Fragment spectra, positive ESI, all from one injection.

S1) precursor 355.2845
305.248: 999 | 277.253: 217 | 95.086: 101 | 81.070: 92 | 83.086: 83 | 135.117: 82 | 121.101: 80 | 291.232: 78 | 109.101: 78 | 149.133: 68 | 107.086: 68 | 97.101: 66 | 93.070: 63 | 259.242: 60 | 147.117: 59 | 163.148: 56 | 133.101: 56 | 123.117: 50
Ion formula C21H39O4+; adduct and structure open. Estimated probability 1.00. Elutes at 11.1 min.
Assigned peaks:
- 81.070 C6H9+
- 83.086 C6H11+
- 93.070 C7H9+
- 95.086 C7H11+
- 97.101 C7H13+
- 107.086 C8H11+
- 109.101 C8H13+
- 121.101 C9H13+
- 123.117 C9H15+
- 133.101 C10H13+
- 135.117 C10H15+
- 147.117 C11H15+
- 149.133 C11H17+
- 163.148 C12H19+
- 259.242 C19H31+ (C2H8O4 lost)
- 277.253 C19H33O+ (C2H6O3 lost)
- 291.232 C19H31O2+ (C2H8O2 lost)
- 305.248 C20H33O2+ (CH6O2 lost)

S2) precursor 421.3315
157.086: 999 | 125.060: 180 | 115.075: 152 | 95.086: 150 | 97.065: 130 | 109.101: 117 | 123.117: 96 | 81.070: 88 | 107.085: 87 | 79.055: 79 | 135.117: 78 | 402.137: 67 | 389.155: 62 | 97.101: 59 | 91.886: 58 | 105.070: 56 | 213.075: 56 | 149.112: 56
Ion formula C26H45O4+; adduct and structure open. Estimated probability 0.95. Elutes at 12.0 min.
Assigned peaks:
- 79.055 C6H7+
- 81.070 C6H9+
- 95.086 C7H11+
- 97.065 C6H9O+
- 97.101 C7H13+
- 105.070 C8H9+
- 107.085 C8H11+
- 109.101 C8H13+
- 115.075 C6H11O2+
- 123.117 C9H15+
- 125.060 C7H9O2+
- 135.117 C10H15+
- 157.086 C8H13O3+

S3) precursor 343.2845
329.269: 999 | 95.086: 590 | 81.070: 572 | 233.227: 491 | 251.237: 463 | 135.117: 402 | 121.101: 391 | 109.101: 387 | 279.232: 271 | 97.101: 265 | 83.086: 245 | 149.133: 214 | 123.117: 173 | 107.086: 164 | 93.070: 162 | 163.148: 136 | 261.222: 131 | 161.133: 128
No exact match. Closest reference: MG 18:2 ([M+H]+ 355.2843), shifted by -12.0000 (-C). That gives C20H38O4 ([M+H]+). The link is tentative. Elutes at 11.6 min.
Assigned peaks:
- 81.070 C6H9+
- 83.086 C6H11+
- 93.070 C7H9+
- 95.086 C7H11+
- 97.101 C7H13+
- 107.086 C8H11+
- 109.101 C8H13+
- 121.101 C9H13+
- 123.117 C9H15+
- 135.117 C10H15+
- 149.133 C11H17+
- 161.133 C12H17+
- 163.148 C12H19+
- 233.227 C17H29+
- 251.237 C17H31O+ (C3H8O3 lost)

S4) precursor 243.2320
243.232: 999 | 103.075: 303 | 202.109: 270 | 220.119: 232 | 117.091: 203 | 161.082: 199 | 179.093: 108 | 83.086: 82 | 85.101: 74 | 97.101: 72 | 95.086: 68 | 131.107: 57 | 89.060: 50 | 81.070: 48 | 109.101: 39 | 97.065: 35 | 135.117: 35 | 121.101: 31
C15H31O2+; most likely C15H30O2 as [M+H]+. No structure assigned. Class: Fatty Acyls. Estimated probability 0.98. Elutes at 11.7 min.
Assigned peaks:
- 81.070 C6H9+
- 83.086 C6H11+
- 85.101 C6H13+
- 95.086 C7H11+
- 97.065 C6H9O+
- 97.101 C7H13+
- 103.075 C5H11O2+
- 109.101 C8H13+
- 117.091 C6H13O2+
- 121.101 C9H13+
- 131.107 C7H15O2+
- 243.232 precursor
Candidates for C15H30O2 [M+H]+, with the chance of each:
- Methyl tetradecanoate, CCCCCCCCCCCCCC(=O)OC: 0.13
- not listed: 0.87

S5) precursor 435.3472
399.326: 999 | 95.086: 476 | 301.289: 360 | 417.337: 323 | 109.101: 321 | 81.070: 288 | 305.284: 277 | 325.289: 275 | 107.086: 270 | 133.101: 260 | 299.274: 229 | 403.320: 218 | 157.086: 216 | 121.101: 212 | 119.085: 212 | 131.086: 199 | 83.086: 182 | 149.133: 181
Ion formula C27H47O4+; adduct and structure open. Estimated probability 1.00. Elutes at 12.2 min.
Assigned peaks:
- 81.070 C6H9+
- 83.086 C6H11+
- 95.086 C7H11+
- 107.086 C8H11+
- 109.101 C8H13+
- 119.085 C9H11+
- 121.101 C9H13+
- 131.086 C10H11+
- 133.101 C10H13+
- 149.133 C11H17+
- 157.086 C8H13O3+
- 299.274 C22H35+
- 301.289 C22H37+
- 305.284 C21H37O+
- 325.289 C24H37+
- 399.326 C27H43O2+ (2 H2O lost)
- 403.320 C26H43O3+ (CH4O lost)
- 417.337 C27H45O3+ (H2O lost)

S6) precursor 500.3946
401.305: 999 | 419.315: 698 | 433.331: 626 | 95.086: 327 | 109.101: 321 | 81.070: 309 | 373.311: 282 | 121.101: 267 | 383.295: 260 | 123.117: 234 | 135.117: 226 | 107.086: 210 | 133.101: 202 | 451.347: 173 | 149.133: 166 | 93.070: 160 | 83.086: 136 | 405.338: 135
C28H54NO6+; most likely C28H50O6 as [M+NH4]+. No structure assigned. Estimated probability 0.99. Elutes at 11.3 min.
Assigned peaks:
- 81.070 C6H9+
- 83.086 C6H11+
- 93.070 C7H9+
- 95.086 C7H11+
- 107.086 C8H11+
- 109.101 C8H13+
- 121.101 C9H13+
- 123.117 C9H15+
- 133.101 C10H13+
- 135.117 C10H15+
- 149.133 C11H17+
- 373.311 C25H41O2+
- 383.295 C26H39O2+
- 401.305 C26H41O3+ (C2H13NO3 lost)
- 405.338 C26H45O3+ (C2H9NO3 lost)
- 419.315 C26H43O4+ (C2H11NO2 lost)
- 433.331 C27H45O4+ (CH9NO2 lost)

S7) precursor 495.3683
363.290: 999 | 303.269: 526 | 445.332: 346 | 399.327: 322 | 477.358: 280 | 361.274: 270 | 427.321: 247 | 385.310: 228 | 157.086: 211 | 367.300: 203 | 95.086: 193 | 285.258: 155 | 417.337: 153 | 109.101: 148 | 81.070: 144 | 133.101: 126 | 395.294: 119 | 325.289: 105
Ion formula C29H51O6+; adduct and structure open. Estimated probability 0.98. Elutes at 12.0 min.
Assigned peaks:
- 81.070 C6H9+
- 95.086 C7H11+
- 109.101 C8H13+
- 133.101 C10H13+
- 157.086 C8H13O3+
- 285.258 C21H33+
- 303.269 C21H35O+
- 361.274 C23H37O3+
- 363.290 C23H39O3+
- 367.300 C26H39O+
- 385.310 C26H41O2+
- 395.294 C27H39O2+
- 399.327 C27H43O2+ (C2H8O4 lost)
- 417.337 C27H45O3+ (C2H6O3 lost)
- 427.321 C28H43O3+ (CH8O3 lost)
- 445.332 C28H45O4+ (CH6O2 lost)
- 477.358 C29H49O5+ (H2O lost)

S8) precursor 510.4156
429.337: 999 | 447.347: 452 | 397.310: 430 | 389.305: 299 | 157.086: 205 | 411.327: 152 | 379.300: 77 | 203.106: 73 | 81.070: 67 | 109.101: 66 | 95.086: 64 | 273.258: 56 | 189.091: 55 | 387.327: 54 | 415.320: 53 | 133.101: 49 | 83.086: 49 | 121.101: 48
C30H56NO5+; most likely C30H52O5 as [M+NH4]+. No structure assigned. Estimated probability 0.91. Elutes at 11.5 min.
Assigned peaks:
- 81.070 C6H9+
- 83.086 C6H11+
- 95.086 C7H11+
- 109.101 C8H13+
- 121.101 C9H13+
- 133.101 C10H13+
- 157.086 C8H13O3+
- 189.091 C12H13O2+
- 203.106 C13H15O2+
- 273.258 C20H33+
- 379.300 C27H39O+
- 397.310 C27H41O2+
- 411.327 C28H43O2+ (C2H13NO3 lost)
- 415.320 C27H43O3+ (C3H13NO2 lost)
- 429.337 C28H45O3+ (C2H11NO2 lost)
- 447.347 C28H47O4+ (C2H9NO lost)

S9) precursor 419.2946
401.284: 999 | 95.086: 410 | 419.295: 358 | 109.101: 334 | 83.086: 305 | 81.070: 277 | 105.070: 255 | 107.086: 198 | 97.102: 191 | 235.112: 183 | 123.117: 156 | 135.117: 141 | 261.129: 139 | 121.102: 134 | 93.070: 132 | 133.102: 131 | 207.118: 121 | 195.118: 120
Ion formula C29H39O2+; adduct and structure open. Estimated probability 0.91. Elutes at 11.5 min.
Assigned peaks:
- 81.070 C6H9+
- 83.086 C6H11+
- 93.070 C7H9+
- 95.086 C7H11+
- 97.102 C7H13+
- 105.070 C8H9+
- 107.086 C8H11+
- 109.101 C8H13+
- 121.102 C9H13+
- 123.117 C9H15+
- 133.102 C10H13+
- 135.117 C10H15+
- 195.118 C15H15+
- 235.112 C17H15O+
- 401.284 C29H37O+ (H2O lost)
- 419.295 precursor

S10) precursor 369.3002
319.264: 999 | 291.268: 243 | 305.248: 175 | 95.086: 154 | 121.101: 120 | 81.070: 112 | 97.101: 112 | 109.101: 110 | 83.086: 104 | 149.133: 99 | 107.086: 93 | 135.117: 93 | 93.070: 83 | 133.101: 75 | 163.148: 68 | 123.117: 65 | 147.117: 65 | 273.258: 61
Ion formula C22H41O4+; adduct and structure open. Class: Fatty Acyls. Estimated probability 1.00. Elutes at 11.2 min.
Assigned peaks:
- 81.070 C6H9+
- 83.086 C6H11+
- 93.070 C7H9+
- 95.086 C7H11+
- 97.101 C7H13+
- 107.086 C8H11+
- 109.101 C8H13+
- 121.101 C9H13+
- 123.117 C9H15+
- 133.101 C10H13+
- 135.117 C10H15+
- 147.117 C11H15+
- 149.133 C11H17+
- 163.148 C12H19+
- 273.258 C20H33+ (C2H8O4 lost)
- 291.268 C20H35O+ (C2H6O3 lost)
- 305.248 C20H33O2+ (C2H8O2 lost)
- 319.264 C21H35O2+ (CH6O2 lost)

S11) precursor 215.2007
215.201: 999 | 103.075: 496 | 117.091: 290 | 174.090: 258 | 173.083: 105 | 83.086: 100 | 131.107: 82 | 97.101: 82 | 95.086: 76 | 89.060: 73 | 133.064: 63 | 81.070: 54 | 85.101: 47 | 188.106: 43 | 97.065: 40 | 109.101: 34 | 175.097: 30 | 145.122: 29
C13H27O2+; most likely C13H26O2 as [M+H]+. No structure assigned. Estimated probability 0.98. Elutes at 11.3 min.
Assigned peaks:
- 81.070 C6H9+
- 83.086 C6H11+
- 85.101 C6H13+
- 95.086 C7H11+
- 97.065 C6H9O+
- 97.101 C7H13+
- 103.075 C5H11O2+
- 109.101 C8H13+
- 117.091 C6H13O2+ (C7H14 lost)
- 131.107 C7H15O2+ (C6H12 lost)
- 145.122 C8H17O2+ (C5H10 lost)
- 215.201 precursor

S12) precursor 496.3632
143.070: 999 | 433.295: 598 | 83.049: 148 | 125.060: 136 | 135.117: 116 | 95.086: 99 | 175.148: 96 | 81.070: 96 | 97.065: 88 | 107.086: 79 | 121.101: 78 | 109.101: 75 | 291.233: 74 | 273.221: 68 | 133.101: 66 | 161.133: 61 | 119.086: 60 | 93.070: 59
Ion formula C28H50NO6+; adduct and structure open. Estimated probability 1.00. Elutes at 10.9 min.
Assigned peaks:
- 81.070 C6H9+
- 83.049 C5H7O+
- 93.070 C7H9+
- 95.086 C7H11+
- 97.065 C6H9O+
- 107.086 C8H11+
- 109.101 C8H13+
- 119.086 C9H11+
- 121.101 C9H13+
- 125.060 C7H9O2+
- 133.101 C10H13+
- 135.117 C10H15+
- 143.070 C7H11O3+
- 161.133 C12H17+
- 175.148 C13H19+
- 273.221 C19H29O+
- 291.233 C19H31O2+
- 433.295 C26H41O5+ (C2H9NO lost)

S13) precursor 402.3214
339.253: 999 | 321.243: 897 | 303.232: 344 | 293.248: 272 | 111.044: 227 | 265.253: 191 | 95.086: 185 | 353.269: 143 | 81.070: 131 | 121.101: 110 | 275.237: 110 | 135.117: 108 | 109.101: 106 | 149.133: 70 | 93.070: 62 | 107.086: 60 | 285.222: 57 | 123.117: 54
Ion formula C22H44NO5+; adduct and structure open. Estimated probability 1.00. Elutes at 11.2 min.
Assigned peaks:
- 81.070 C6H9+
- 93.070 C7H9+
- 95.086 C7H11+
- 107.086 C8H11+
- 109.101 C8H13+
- 111.044 C6H7O2+
- 121.101 C9H13+
- 123.117 C9H15+
- 135.117 C10H15+
- 149.133 C11H17+
- 265.253 C18H33O+
- 275.237 C19H31O+
- 285.222 C20H29O+
- 293.248 C19H33O2+
- 303.232 C20H31O2+ (C2H13NO3 lost)
- 321.243 C20H33O3+ (C2H11NO2 lost)
- 339.253 C20H35O4+ (C2H9NO lost)
- 353.269 C21H37O4+ (CH7NO lost)

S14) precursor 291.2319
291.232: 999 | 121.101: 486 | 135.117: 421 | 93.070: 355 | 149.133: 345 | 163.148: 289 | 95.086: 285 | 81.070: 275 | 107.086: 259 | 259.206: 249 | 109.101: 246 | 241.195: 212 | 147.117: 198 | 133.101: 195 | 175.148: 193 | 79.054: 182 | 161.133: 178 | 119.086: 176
Ion formula C19H31O2+; adduct and structure open. Class: Fatty Acyls. Estimated probability 1.00. Elutes at 11.3 min.
Assigned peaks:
- 79.054 C6H7+
- 81.070 C6H9+
- 93.070 C7H9+
- 95.086 C7H11+
- 107.086 C8H11+
- 109.101 C8H13+
- 119.086 C9H11+
- 121.101 C9H13+
- 133.101 C10H13+
- 135.117 C10H15+
- 147.117 C11H15+
- 149.133 C11H17+
- 161.133 C12H17+
- 163.148 C12H19+
- 175.148 C13H19+
- 241.195 C18H25+ (CH6O2 lost)
- 259.206 C18H27O+ (CH4O lost)
- 291.232 precursor

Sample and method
Acquired on: Q Exactive
Study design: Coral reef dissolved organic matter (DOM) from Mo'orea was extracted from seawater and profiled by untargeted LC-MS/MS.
Method: Q Exactive LC-MS/MS, PPL extract
Run type: standard
Title: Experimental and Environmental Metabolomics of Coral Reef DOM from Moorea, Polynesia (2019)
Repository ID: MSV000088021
